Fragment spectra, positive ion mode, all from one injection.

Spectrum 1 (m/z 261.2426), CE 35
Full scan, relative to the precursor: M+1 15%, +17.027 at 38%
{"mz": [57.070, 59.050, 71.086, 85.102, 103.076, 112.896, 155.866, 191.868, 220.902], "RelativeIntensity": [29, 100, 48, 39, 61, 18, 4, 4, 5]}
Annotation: Likely formula C15H32O3 ([M+H]+, ion C15H33O3+). Class: Organooxygen compounds. Eluted at 1161 s.
Peak formulas, by exact mass: 57.070 C4H9+; 59.050 C3H7O+; 71.086 C5H11+; 85.102 C6H13+; 103.076 C5H11O2+
Structure candidates for C15H32O3 [M+H]+, most likely first: 1-[2-(2-methoxyethoxy)ethoxy]decane, CCCCCCCCCCOCCOCCOC 0.45; something else 0.55

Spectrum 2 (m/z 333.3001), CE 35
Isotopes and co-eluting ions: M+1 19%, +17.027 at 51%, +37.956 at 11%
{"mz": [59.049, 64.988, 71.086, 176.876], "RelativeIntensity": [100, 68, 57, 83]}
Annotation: Ion formula C19H41O4+; adduct and structure open. Eluted at 1168 s.
Peak formulas, by exact mass: 59.049 C3H7O+; 71.086 C5H11+
Structure candidates for C19H40O4 [M+H]+, most likely first: CC(COC(C)COC(C)C(C)C)OCC(C)OC(C)C(C)C 0.18; CCC(C)COC(C)COC(C)COC(C)COC(C)C(C)C 0.03; something else 0.79

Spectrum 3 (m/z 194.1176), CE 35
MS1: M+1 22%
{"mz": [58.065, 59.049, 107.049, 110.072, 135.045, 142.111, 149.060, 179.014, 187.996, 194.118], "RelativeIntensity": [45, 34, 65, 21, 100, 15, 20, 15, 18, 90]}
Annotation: Ion formula C11H16NO2+; adduct and structure open. Eluted at 1170 s.
Peak formulas, by exact mass: 58.065 C3H8N+; 59.049 C3H7O+; 107.049 C7H7O+; 135.045 C8H7O2+; 149.060 C9H9O2+; 194.118 C11H16NO2+ precursor
Structure candidates for C11H16NO2 [M]+, most likely first: (4-carboxyphenyl)methyl-trimethylazanium, C[N+](C)(C)Cc1ccc(C(=O)O)cc1 0.33; something else 0.67

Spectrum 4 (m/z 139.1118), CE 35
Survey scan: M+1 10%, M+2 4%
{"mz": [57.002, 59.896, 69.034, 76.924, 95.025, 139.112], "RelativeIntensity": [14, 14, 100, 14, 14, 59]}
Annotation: Ion formula C9H15O+; adduct and structure open. Eluted at 1169 s.
Peak formulas, by exact mass: 69.034 C4H5O+; 139.112 C9H15O+ precursor
Structure candidates for C9H14O [M+H]+, most likely first: Isophorone, CC1=CC(=O)CC(C)(C)C1 0.34; something else 0.66

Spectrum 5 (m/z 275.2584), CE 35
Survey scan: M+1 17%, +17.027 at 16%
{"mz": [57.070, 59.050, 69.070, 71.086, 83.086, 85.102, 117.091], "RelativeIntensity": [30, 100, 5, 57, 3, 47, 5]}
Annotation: Likely formula C16H34O3 ([M+H]+, ion C16H35O3+). Eluted at 1165 s.
Peak formulas, by exact mass: 57.070 C4H9+; 59.050 C3H7O+; 69.070 C5H9+; 71.086 C5H11+; 85.102 C6H13+; 117.091 C6H13O2+
Structure candidates for C16H34O3 [M+H]+, most likely first: 1-(1-decoxypropan-2-yloxy)propan-2-ol, CCCCCCCCCCOCC(C)OCC(C)O 0.11; CC(C)CCCC(C)CCOCC(C)OCC(C)O (in silico) 0.08; something else 0.81

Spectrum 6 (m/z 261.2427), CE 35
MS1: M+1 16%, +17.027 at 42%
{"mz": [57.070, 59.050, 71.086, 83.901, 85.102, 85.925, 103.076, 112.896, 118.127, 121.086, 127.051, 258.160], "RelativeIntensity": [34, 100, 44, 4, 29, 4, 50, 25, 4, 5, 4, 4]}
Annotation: Likely formula C15H32O3 ([M+H]+, ion C15H33O3+). Class: Organooxygen compounds. Eluted at 1166 s.
Peak formulas, by exact mass: 57.070 C4H9+; 59.050 C3H7O+; 71.086 C5H11+; 85.102 C6H13+; 103.076 C5H11O2+; 121.086 C5H13O3+
Structure candidates for C15H32O3 [M+H]+, most likely first: 1-[2-(2-methoxyethoxy)ethoxy]decane, CCCCCCCCCCOCCOCCOC 0.45; something else 0.55

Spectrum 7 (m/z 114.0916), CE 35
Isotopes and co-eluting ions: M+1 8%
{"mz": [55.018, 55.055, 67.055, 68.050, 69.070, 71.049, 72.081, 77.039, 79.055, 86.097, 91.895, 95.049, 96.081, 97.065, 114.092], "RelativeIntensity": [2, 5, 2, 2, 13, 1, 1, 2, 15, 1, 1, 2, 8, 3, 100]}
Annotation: Ion formula C6H12NO+; adduct and structure open. Eluted at 1161 s.
Peak formulas, by exact mass: 55.018 C3H3O+; 55.055 C4H7+; 67.055 C5H7+; 68.050 C4H6N+; 69.070 C5H9+; 71.049 C4H7O+; 72.081 C4H10N+; 79.055 C6H7+; 86.097 C5H12N+; 96.081 C6H10N+; 97.065 C6H9O+; 114.092 C6H12NO+ precursor

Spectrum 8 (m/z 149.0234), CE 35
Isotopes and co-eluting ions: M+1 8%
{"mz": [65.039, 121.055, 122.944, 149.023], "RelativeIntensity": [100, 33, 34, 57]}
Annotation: Ion formula C8H5O3+; adduct and structure open. Eluted at 1170 s.
Peak formulas, by exact mass: 65.039 C5H5+; 149.023 C8H5O3+ precursor

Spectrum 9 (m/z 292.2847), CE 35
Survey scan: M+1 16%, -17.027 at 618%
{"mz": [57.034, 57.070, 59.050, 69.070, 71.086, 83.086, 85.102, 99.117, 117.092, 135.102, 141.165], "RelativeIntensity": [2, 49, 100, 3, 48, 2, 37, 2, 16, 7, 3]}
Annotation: Likely formula C16H34O3 ([M+NH4]+, ion C16H38NO3+). Eluted at 1165 s.
Peak formulas, by exact mass: 57.070 C4H9+; 59.050 C3H7O+; 71.086 C5H11+; 85.102 C6H13+; 117.092 C6H13O2+; 135.102 C6H15O3+

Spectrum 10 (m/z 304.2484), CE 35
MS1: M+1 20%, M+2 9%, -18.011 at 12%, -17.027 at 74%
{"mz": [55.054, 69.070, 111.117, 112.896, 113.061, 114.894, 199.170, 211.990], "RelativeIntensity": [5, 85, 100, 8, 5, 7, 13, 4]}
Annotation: Ion formula C16H34NO4+; adduct and structure open. Class: Carboxylic acids and derivatives. Eluted at 1164 s.
Peak formulas, by exact mass: 55.054 C4H7+; 69.070 C5H9+; 111.117 C8H15+; 113.061 C6H9O2+; 199.170 C12H23O2+

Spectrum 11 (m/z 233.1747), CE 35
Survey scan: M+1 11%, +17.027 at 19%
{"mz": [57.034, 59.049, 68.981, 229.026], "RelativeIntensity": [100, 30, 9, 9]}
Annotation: Ion formula C12H25O4+; adduct and structure open. Eluted at 1160 s.
Peak formulas, by exact mass: 57.034 C3H5O+; 59.049 C3H7O+
Structure candidates, most likely first: CC=COC(C)COCC(C)OCC(C)O as [M+H]+ (in silico) 0.07; Tetrapropylene glycol, CC(O)COC(C)COC(C)COC(C)CO as [M+H-H2O]+ 0.04; something else 0.89

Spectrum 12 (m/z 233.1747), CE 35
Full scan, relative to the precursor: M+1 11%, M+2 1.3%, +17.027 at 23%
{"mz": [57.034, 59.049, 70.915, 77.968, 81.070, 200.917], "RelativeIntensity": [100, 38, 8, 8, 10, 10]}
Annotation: Ion formula C12H25O4+; adduct and structure open. Eluted at 1170 s.
Peak formulas, by exact mass: 57.034 C3H5O+; 59.049 C3H7O+; 81.070 C6H9+
Structure candidates, most likely first: C=CCOCC(C)OCC(C)OCC(C)O as [M+H]+ 0.05; Tetrapropylene glycol, CC(O)COC(C)COC(C)COC(C)CO as [M+H-H2O]+ 0.05; something else 0.90

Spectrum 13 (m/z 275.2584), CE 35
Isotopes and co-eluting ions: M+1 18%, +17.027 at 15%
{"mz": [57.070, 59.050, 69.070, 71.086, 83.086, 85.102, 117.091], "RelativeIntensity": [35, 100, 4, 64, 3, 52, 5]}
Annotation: Likely formula C16H34O3 ([M+H]+, ion C16H35O3+). Eluted at 1170 s.
Peak formulas, by exact mass: 57.070 C4H9+; 59.050 C3H7O+; 69.070 C5H9+; 71.086 C5H11+; 85.102 C6H13+; 117.091 C6H13O2+
Structure candidates for C16H34O3 [M+H]+, most likely first: 1-(1-decoxypropan-2-yloxy)propan-2-ol, CCCCCCCCCCOCC(C)OCC(C)O 0.11; CC(C)CCCC(C)CCOCC(C)OCC(C)O (in silico) 0.08; something else 0.81

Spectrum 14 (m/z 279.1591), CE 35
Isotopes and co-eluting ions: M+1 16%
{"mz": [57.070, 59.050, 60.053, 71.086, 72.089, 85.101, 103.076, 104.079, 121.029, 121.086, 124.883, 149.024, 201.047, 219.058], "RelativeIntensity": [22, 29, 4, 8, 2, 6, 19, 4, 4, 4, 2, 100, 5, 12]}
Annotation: Ion formula C16H23O4+; adduct and structure open. Class: Benzene and substituted derivatives. Eluted at 1167 s.
Peak formulas, by exact mass: 57.070 C4H9+; 59.050 C3H7O+; 71.086 C5H11+; 85.101 C6H13+; 103.076 C5H11O2+; 149.024 C8H5O3+
Structure candidates for C16H22O4 [M+H]+, most likely first: Dibutyl phthalate, CCCCOC(=O)c1ccccc1C(=O)OCCCC 0.30; Octyl hydrogen phthalate, CCCCCCCCOC(=O)c1ccccc1C(=O)O 0.07; Diisobutyl phthalate, CC(C)COC(=O)c1ccccc1C(=O)OCC(C)C 0.06; something else 0.57

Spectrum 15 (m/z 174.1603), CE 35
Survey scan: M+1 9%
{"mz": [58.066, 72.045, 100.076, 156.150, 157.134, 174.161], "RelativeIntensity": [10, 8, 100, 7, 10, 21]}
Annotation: Ion formula C8H20N3O+; adduct and structure open. Eluted at 1165 s.
Peak formulas, by exact mass: 58.066 C3H8N+; 72.045 C3H6NO+; 100.076 C5H10NO+; 156.150 C8H18N3+; 157.134 C8H17N2O+; 174.161 C8H20N3O+ precursor

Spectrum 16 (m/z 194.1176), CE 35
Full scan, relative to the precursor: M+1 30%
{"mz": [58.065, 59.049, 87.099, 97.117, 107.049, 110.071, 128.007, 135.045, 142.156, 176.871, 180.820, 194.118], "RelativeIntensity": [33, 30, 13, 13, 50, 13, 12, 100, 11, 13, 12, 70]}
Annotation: Ion formula C11H16NO2+; adduct and structure open. Eluted at 1164 s.
Peak formulas, by exact mass: 58.065 C3H8N+; 59.049 C3H7O+; 107.049 C7H7O+; 135.045 C8H7O2+; 194.118 C11H16NO2+ precursor
Structure candidates for C11H16NO2 [M]+, most likely first: (4-carboxyphenyl)methyl-trimethylazanium, C[N+](C)(C)Cc1ccc(C(=O)O)cc1 0.33; something else 0.67

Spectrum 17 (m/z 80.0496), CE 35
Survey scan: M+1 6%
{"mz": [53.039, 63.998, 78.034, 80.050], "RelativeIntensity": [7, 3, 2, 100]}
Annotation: Ion formula C5H6N+; adduct and structure open. Eluted at 1162 s.
Peak formulas, by exact mass: 53.039 C4H5+; 80.050 C5H6N+ precursor

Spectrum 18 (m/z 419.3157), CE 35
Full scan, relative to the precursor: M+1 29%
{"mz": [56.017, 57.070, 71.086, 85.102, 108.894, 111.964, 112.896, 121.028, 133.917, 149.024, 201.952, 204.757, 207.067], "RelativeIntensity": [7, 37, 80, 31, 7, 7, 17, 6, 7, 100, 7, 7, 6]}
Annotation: Diisononyl phthalate, C26H42O4, [M+H]+, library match (level 2). SMILES CC(C)CCCCCCOC(=O)c1ccccc1C(=O)OCCCCCCC(C)C No standard was run, so an isomer is possible. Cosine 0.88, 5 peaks. Eluted at 1162 s.
Peak formulas, by exact mass: 57.070 C4H9+; 71.086 C5H11+; 85.102 C6H13+; 121.028 C7H5O2+; 149.024 C8H5O3+

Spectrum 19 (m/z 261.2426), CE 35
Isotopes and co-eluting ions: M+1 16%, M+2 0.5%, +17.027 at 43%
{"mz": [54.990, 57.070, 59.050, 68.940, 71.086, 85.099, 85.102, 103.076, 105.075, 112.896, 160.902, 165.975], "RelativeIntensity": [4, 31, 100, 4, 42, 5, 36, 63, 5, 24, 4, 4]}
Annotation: Likely formula C15H32O3 ([M+H]+, ion C15H33O3+). Class: Organooxygen compounds. Eluted at 1172 s.
Peak formulas, by exact mass: 57.070 C4H9+; 59.050 C3H7O+; 71.086 C5H11+; 85.102 C6H13+; 103.076 C5H11O2+
Structure candidates for C15H32O3 [M+H]+, most likely first: 1-[2-(2-methoxyethoxy)ethoxy]decane, CCCCCCCCCCOCCOCCOC 0.45; something else 0.55

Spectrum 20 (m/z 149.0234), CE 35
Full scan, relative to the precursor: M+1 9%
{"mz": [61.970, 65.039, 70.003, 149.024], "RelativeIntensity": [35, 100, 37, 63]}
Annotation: Ion formula C8H5O3+; adduct and structure open. Eluted at 1164 s.
Peak formulas, by exact mass: 65.039 C5H5+; 149.024 C8H5O3+ precursor

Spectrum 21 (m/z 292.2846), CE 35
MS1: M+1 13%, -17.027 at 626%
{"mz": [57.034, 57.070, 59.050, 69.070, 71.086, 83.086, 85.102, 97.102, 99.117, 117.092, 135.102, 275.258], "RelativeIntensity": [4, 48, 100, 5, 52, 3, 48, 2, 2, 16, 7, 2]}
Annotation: Likely formula C16H34O3 ([M+NH4]+, ion C16H38NO3+). Eluted at 1160 s.
Peak formulas, by exact mass: 57.070 C4H9+; 59.050 C3H7O+; 69.070 C5H9+; 71.086 C5H11+; 85.102 C6H13+; 117.092 C6H13O2+; 135.102 C6H15O3+

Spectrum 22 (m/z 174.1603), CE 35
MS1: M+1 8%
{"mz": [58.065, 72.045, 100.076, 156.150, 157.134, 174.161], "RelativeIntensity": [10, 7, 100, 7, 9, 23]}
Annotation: Ion formula C8H20N3O+; adduct and structure open. Class: Carboxylic acids and derivatives. Eluted at 1170 s.
Peak formulas, by exact mass: 58.065 C3H8N+; 72.045 C3H6NO+; 100.076 C5H10NO+; 156.150 C8H18N3+; 157.134 C8H17N2O+; 174.161 C8H20N3O+ precursor

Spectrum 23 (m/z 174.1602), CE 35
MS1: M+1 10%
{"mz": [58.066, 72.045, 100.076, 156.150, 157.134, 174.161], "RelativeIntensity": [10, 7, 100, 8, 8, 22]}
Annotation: Ion formula C8H20N3O+; adduct and structure open. Class: Carboxylic acids and derivatives. Eluted at 1160 s.
Peak formulas, by exact mass: 58.066 C3H8N+; 72.045 C3H6NO+; 100.076 C5H10NO+; 156.150 C8H18N3+; 157.134 C8H17N2O+; 174.161 C8H20N3O+ precursor

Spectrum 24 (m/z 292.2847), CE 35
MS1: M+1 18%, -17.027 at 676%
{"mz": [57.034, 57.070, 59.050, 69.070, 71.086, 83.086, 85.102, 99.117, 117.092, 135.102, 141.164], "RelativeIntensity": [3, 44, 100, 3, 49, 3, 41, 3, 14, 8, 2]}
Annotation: Likely formula C16H34O3 ([M+NH4]+, ion C16H38NO3+). Eluted at 1170 s.
Peak formulas, by exact mass: 57.070 C4H9+; 59.050 C3H7O+; 71.086 C5H11+; 85.102 C6H13+; 117.092 C6H13O2+; 135.102 C6H15O3+

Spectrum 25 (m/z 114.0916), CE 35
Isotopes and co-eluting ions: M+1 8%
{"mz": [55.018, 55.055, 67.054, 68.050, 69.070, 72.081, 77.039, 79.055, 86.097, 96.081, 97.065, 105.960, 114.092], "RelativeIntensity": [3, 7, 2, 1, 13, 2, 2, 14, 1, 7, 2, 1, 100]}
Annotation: Ion formula C6H12NO+; adduct and structure open. Eluted at 1167 s.
Peak formulas, by exact mass: 55.018 C3H3O+; 55.055 C4H7+; 67.054 C5H7+; 68.050 C4H6N+; 69.070 C5H9+; 72.081 C4H10N+; 79.055 C6H7+; 86.097 C5H12N+; 96.081 C6H10N+; 97.065 C6H9O+; 114.092 C6H12NO+ precursor

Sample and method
Species: Vibrio cholerae
Instrument: Thermo Fusion Orbitrap
Strain: N16961 background
Material: bacterial cells
Method: hilic pos
This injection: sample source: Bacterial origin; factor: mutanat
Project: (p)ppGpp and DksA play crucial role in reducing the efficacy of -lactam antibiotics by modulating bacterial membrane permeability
